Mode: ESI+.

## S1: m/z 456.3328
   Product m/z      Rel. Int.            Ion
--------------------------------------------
        60.081             28      C3H10N+
        67.055              8        C5H7+
        69.070              6        C5H9+
        79.055              4        C6H7+
        81.070             13        C6H9+
        83.086              7       C6H11+
        85.029            100      C4H5O2+
        93.070              9        C7H9+
        95.086             12       C7H11+
       107.086             10       C8H11+
       109.102              7       C8H13+
       119.086              5       C9H11+
       121.102             25       C9H13+
       133.102              7      C10H13+
       135.117             18      C10H15+
       144.102              7    C7H14NO2+
       145.102              5      C11H13+
       147.117              6      C11H15+
       149.097              4     C10H13O+
       149.133              7      C11H17+
       159.117              6      C12H15+
       161.133              5      C12H17+
       165.128              4
       277.217             18 C18H29O2+ (C7H17NO4 lost)
       278.220              4
       361.238              5 C22H33O4+ (C3H13NO2 lost)
       379.248              7 C22H35O5+ (C3H11NO lost)
       456.333             87 C25H46NO6+ precursor
Interpretation: Lipid: CAR 18:2;O2 (C25H45NO6, [M+H]+). tR 4.5 min.

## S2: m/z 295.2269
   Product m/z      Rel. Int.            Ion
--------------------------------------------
        55.055              8        C4H7+
        67.055             17        C5H7+
        69.070             20        C5H9+
        79.055              9        C6H7+
        81.070             33        C6H9+
        83.086             13       C6H11+
        93.070             18        C7H9+
        95.086             29       C7H11+
       105.070              7 C8H9+ (C10H22O3 lost)
       107.086             19 C8H11+ (C10H20O3 lost)
       109.102             17 C8H13+ (C10H18O3 lost)
       119.086             10 C9H11+ (C9H20O3 lost)
       121.102             20 C9H13+ (C9H18O3 lost)
       123.044            100 C7H7O2+ (C11H24O lost)
       123.117              8 C9H15+ (C9H16O3 lost)
       125.097             10 C8H13O+ (C10H18O2 lost)
       133.102             10 C10H13+ (C8H18O3 lost)
       135.117             15 C10H15+ (C8H16O3 lost)
       147.117             15 C11H15+ (C7H16O3 lost)
       149.133             10 C11H17+ (C7H14O3 lost)
       161.133              9 C12H17+ (C6H14O3 lost)
       163.076             16
       224.125             12
       232.929             13
       250.939              8
       277.180             48
       277.217             22 C18H29O2+ (H2O lost)
       295.228             15 C18H31O3+ precursor
Interpretation: The ion is C18H31O3+. Confidence 0.99. tR 4.5 min.

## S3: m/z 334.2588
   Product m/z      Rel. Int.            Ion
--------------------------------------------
        67.055              8        C5H7+
        69.070              7        C5H9+
        81.070             12        C6H9+
        83.086              8       C6H11+
        86.097             10
        93.070             14        C7H9+
        95.086             12       C7H11+
        97.101              6       C7H13+
        99.081              6      C6H11O+
       107.086             13       C8H11+
       109.102              8       C8H13+
       119.086              8       C9H11+
       121.102             28       C9H13+
       131.086              6      C10H11+
       133.102             13      C10H13+
       135.117             13 C10H15+ (C7H21NO5 lost)
       137.097             13 C9H13O+ (C8H23NO4 lost)
       147.117             10 C11H15+ (C6H21NO5 lost)
       149.097              7 C10H13O+ (C7H23NO4 lost)
       151.112             12 C10H15O+ (C7H21NO4 lost)
       153.091              7 C9H13O2+ (C8H23NO3 lost)
       213.165             16
       231.175             15 C16H23O+ (CH13NO4 lost)
       249.185            100 C16H25O2+ (CH11NO3 lost)
       250.189             18
       263.201              6 C17H27O2+ (H9NO3 lost)
       281.212             69 C17H29O3+ (2 H2O + NH3 lost)
       282.215             14
Interpretation: Likely formula C17H32O5 ([M+NH4]+, ion C17H36NO5+). Class: Fatty Acyls. Confidence 0.99. tR 4.5 min.

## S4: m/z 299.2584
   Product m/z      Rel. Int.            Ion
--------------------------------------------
        55.055             34        C4H7+
        57.070             25        C4H9+
        67.055             31        C5H7+
        69.070             94        C5H9+
        71.086             13       C5H11+
        81.070             60        C6H9+
        83.086             87       C6H11+
        93.070             25        C7H9+
        95.086             67       C7H11+
        97.065             12       C6H9O+
        97.101            100       C7H13+
       105.070             14 C8H9+ (C10H26O3 lost)
       107.086             27 C8H11+ (C10H24O3 lost)
       109.102             44 C8H13+ (C10H22O3 lost)
       111.081             10 C7H11O+ (C11H24O2 lost)
       111.117             37 C8H15+ (C10H20O3 lost)
       119.086             19 C9H11+ (C9H24O3 lost)
       121.102             37 C9H13+ (C9H22O3 lost)
       123.117             22 C9H15+ (C9H20O3 lost)
       133.102             26 C10H13+ (C8H22O3 lost)
       135.117             26 C10H15+ (C8H20O3 lost)
       147.117             21 C11H15+ (C7H20O3 lost)
       149.133             24 C11H17+ (C7H18O3 lost)
       161.133             18 C12H17+ (C6H18O3 lost)
       163.148             16 C12H19+ (C6H16O3 lost)
       175.149             13
       245.227             23 C18H29+ (3 H2O lost)
       263.237             23 C18H31O+ (2 H2O lost)
Interpretation: The ion is C18H35O3+. Confidence 1.00. tR 4.5 min.

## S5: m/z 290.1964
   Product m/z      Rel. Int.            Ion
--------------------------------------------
        67.055              7        C5H7+
        69.070              7        C5H9+
        81.070             10        C6H9+
        93.070              9 C7H9+ (C7H19NO5 lost)
        95.086             10 C7H11+ (C7H17NO5 lost)
       105.070              6 C8H9+ (C6H19NO5 lost)
       107.086              9 C8H11+ (C6H17NO5 lost)
       109.102             12 C8H13+ (C6H15NO5 lost)
       111.044             24 C6H7O2+ (C8H21NO3 lost)
       116.071              5
       119.086              8 C9H11+ (C5H17NO5 lost)
       121.102             11 C9H13+ (C5H15NO5 lost)
       135.117             11 C10H15+ (C4H13NO5 lost)
       145.102              9 C11H13+ (C3H15NO5 lost)
       147.117              6 C11H15+ (C3H13NO5 lost)
       153.128             17 C10H17O+ (C4H11NO4 lost)
       163.112             37 C11H15O+ (C3H13NO4 lost)
       166.087              6
       173.097              7 C12H13O+ (C2H15NO4 lost)
       181.123             46 C11H17O2+ (C3H11NO3 lost)
       182.127              6
       191.107             46 C12H15O2+ (C2H13NO3 lost)
       209.118             21 C12H17O3+ (C2H11NO2 lost)
       227.128            100 C12H19O4+ (C2H9NO lost)
       228.131             14
       241.144             37 C13H21O4+ (CH7NO lost)
       242.147              8
       242.248             12
Interpretation: The ion is C14H28NO5+. Confidence 1.00. tR 4.5 min.

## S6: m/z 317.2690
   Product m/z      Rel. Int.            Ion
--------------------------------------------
        55.055             28        C4H7+
        57.070             24        C4H9+
        67.055             26        C5H7+
        69.070             76        C5H9+
        71.086             13       C5H11+
        81.070             53        C6H9+
        83.086             82       C6H11+
        93.070             19        C7H9+
        95.086             57       C7H11+
        97.065             12       C6H9O+
        97.101            100       C7H13+
       107.086             23       C8H11+
       109.102             40       C8H13+
       111.117             43       C8H15+
       119.086             17 C9H11+ (C9H26O4 lost)
       121.102             33 C9H13+ (C9H24O4 lost)
       123.117             21 C9H15+ (C9H22O4 lost)
       133.102             25 C10H13+ (C8H24O4 lost)
       135.117             27 C10H15+ (C8H22O4 lost)
       147.117             22 C11H15+ (C7H22O4 lost)
       149.133             26 C11H17+ (C7H20O4 lost)
       161.133             20 C12H17+ (C6H20O4 lost)
       163.148             20 C12H19+ (C6H18O4 lost)
       175.149             16
       189.164             12
       245.227             34 C18H29+ (H8O4 lost)
       263.237             43 C18H31O+ (3 H2O lost)
       281.248             24 C18H33O2+ (2 H2O lost)
Interpretation: Likely formula C18H36O4 ([M+H]+, ion C18H37O4+). Class: Fatty Acyls. Confidence 0.97. tR 4.5 min.

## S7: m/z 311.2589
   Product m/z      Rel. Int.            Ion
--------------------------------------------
        67.055             66        C5H7+
        69.070             27        C5H9+
        71.086             17       C5H11+
        79.055             20        C6H7+
        81.070            100        C6H9+
        83.086             23       C6H11+
        93.070             36        C7H9+
        95.086            100       C7H11+
        97.101             20       C7H13+
        99.081             18      C6H11O+
       107.086             33       C8H11+
       109.102             53       C8H13+
       113.096             18 C7H13O+ (C12H22O2 lost)
       121.102             54 C9H13+ (C10H22O3 lost)
       123.117             34 C9H15+ (C10H20O3 lost)
       131.086             17 C10H11+ (C9H24O3 lost)
       133.102             26 C10H13+ (C9H22O3 lost)
       135.117             30 C10H15+ (C9H20O3 lost)
       137.133             19 C10H17+ (C9H18O3 lost)
       139.112             20 C9H15O+ (C10H20O2 lost)
       147.117             23 C11H15+ (C8H20O3 lost)
       149.133             21 C11H17+ (C8H18O3 lost)
       243.211             17 C18H27+ (CH8O3 lost)
       248.901             26
       261.222             29 C18H29O+ (CH6O2 lost)
       266.911             19
       277.217             15 C18H29O2+ (CH6O lost)
       279.232             49 C18H31O2+ (CH4O lost)
Interpretation: The ion is C19H35O3+. Confidence 1.00. tR 4.5 min.

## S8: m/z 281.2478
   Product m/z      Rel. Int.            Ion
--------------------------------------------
        55.055             37        C4H7+
        57.070             29        C4H9+
        67.055             30        C5H7+
        69.070             97        C5H9+
        81.070             64        C6H9+
        83.086             94 C6H11+ (C12H22O2 lost)
        93.070             29 C7H9+ (C11H24O2 lost)
        95.086             67 C7H11+ (C11H22O2 lost)
        97.101            100 C7H13+ (C11H20O2 lost)
       105.070             15 C8H9+ (C10H24O2 lost)
       107.086             30 C8H11+ (C10H22O2 lost)
       109.102             42 C8H13+ (C10H20O2 lost)
       111.117             43 C8H15+ (C10H18O2 lost)
       119.086             24 C9H11+ (C9H22O2 lost)
       121.102             43 C9H13+ (C9H20O2 lost)
       123.117             20 C9H15+ (C9H18O2 lost)
       133.102             34 C10H13+ (C8H20O2 lost)
       135.117             32 C10H15+ (C8H18O2 lost)
       137.097             16 C9H13O+ (C9H20O lost)
       147.117             27 C11H15+ (C7H18O2 lost)
       149.133             24 C11H17+ (C7H16O2 lost)
       151.112             15 C10H15O+ (C8H18O lost)
       161.133             22
       163.148             20 C12H19+ (C6H14O2 lost)
       175.149             19
       245.227             33 C18H29+ (2 H2O lost)
       263.237             30 C18H31O+ (H2O lost)
       281.248             20 C18H33O2+ precursor
Interpretation: The ion is C18H33O2+. Class: Fatty Acyls. Confidence 1.00. Co-elutes with S6, which gives this ion as a fragment: possibly formed in the source. tR 4.5 min.

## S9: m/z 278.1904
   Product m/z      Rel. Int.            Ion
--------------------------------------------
        58.066              4       C3H8N+
        67.055              9
        69.070              4
        79.055              3
        81.070             15
        84.081             10 C5H10N+ (C15H14 lost)
        91.054             39 C7H7+ (C13H17N lost)
        92.058              3
        93.070              4
        95.086             15
       105.070             35 C8H9+ (C12H15N lost)
       106.074              3
       107.086              4
       109.102              9
       117.070             33 C9H9+ (C11H15N lost)
       120.081              4
       121.102              5
       123.117              4
       129.070              3 C10H9+ (C10H15N lost)
       135.117              5
       149.024              3
       155.086             10 C12H11+ (C8H13N lost)
       191.086             14 C15H11+ (C5H13N lost)
       205.102              6 C16H13+ (C4H11N lost)
       218.109              6     C17H14+•
       233.133             41 C18H17+ (C2H7N lost)
       234.136             10
       278.191            100 C20H24N+ precursor
Interpretation: [M+H]+ of C20H23N. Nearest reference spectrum Amitriptyline, CN(C)CCC=C1c2ccccc2CCc2ccccc21; the fit is partial, so an isomer is as likely. Belongs to Dibenzocycloheptenes. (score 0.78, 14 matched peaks). tR 4.5 min.

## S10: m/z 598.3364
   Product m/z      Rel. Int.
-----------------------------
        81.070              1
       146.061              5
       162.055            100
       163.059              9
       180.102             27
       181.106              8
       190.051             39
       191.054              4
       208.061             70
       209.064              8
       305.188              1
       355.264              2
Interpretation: Not annotated. tR 4.5 min.

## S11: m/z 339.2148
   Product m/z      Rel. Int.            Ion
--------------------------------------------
        67.055              2        C5H7+
        69.070              3        C5H9+
        81.070             10        C6H9+
        83.086              3       C6H11+
        93.070              4        C7H9+
        95.049              3       C6H7O+
        95.086              7       C7H11+
        97.101              3       C7H13+
       105.070              3        C8H9+
       107.086              5       C8H11+
       109.102              6       C8H13+
       111.081              9      C7H11O+
       119.086              3       C9H11+
       121.102              6       C9H13+
       123.117              4       C9H15+
       125.060              2      C7H9O2+
       133.102              4      C10H13+
       135.117              4      C10H15+
       145.102              2 C11H13+ (C6H19NaO5 lost)
       147.118              2 C11H15+ (C6H17NaO5 lost)
       149.133              2 C11H17+ (C6H15NaO5 lost)
       153.092              2 C9H13O2+ (C8H19NaO3 lost)
       159.117              2 C12H15+ (C5H17NaO5 lost)
       173.133              2 C13H17+ (C4H15NaO5 lost)
       303.233              3
       321.242              4
       321.259              3
       339.215            100 C17H32NaO5+ precursor
Interpretation: Likely formula C17H32O5 ([M+Na]+, ion C17H32NaO5+). Class: Fatty Acyls. Another ion of the same compound would help confirm this. Confidence 0.92. tR 4.5 min.

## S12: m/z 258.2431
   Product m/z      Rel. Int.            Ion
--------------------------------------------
        55.055              6        C4H7+
        56.050              7       C3H6N+
        57.070             11        C4H9+
        60.045             16 C2H6NO+ (C13H26O lost)
        67.055              6 C5H7+ (C10H25NO2 lost)
        69.070              8 C5H9+ (C10H23NO2 lost)
        71.086              4 C5H11+ (C10H21NO2 lost)
        81.070             12 C6H9+ (C9H23NO2 lost)
        83.086              8 C6H11+ (C9H21NO2 lost)
        85.101              4 C6H13+ (C9H19NO2 lost)
        86.060              4 C4H8NO+ (C11H24O lost)
        86.097              4 C5H12N+ (C10H20O2 lost)
        93.070              4 C7H9+ (C8H23NO2 lost)
        95.086             15 C7H11+ (C8H21NO2 lost)
        97.101              6 C7H13+ (C8H19NO2 lost)
       107.086              5 C8H11+ (C7H21NO2 lost)
       109.102             11 C8H13+ (C7H19NO2 lost)
       123.117              5 C9H15+ (C6H17NO2 lost)
       172.953              6
       198.223              4 C13H28N+ (C2H4O2 lost)
       212.238             11 C14H30N+ (CH2O2 lost)
       216.128              6
       225.133             14
       228.233             43 C14H30NO+ (CH2O lost)
       229.236              8
       240.233             29 C15H30NO+ (H2O lost)
       241.236              5
       258.243            100 C15H32NO2+ precursor
Interpretation: The ion is C15H32NO2+. Confidence 1.00. tR 4.5 min.

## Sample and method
Species: Mus musculus
Mass spectrometer: Q Exactive
Material: feces
Study: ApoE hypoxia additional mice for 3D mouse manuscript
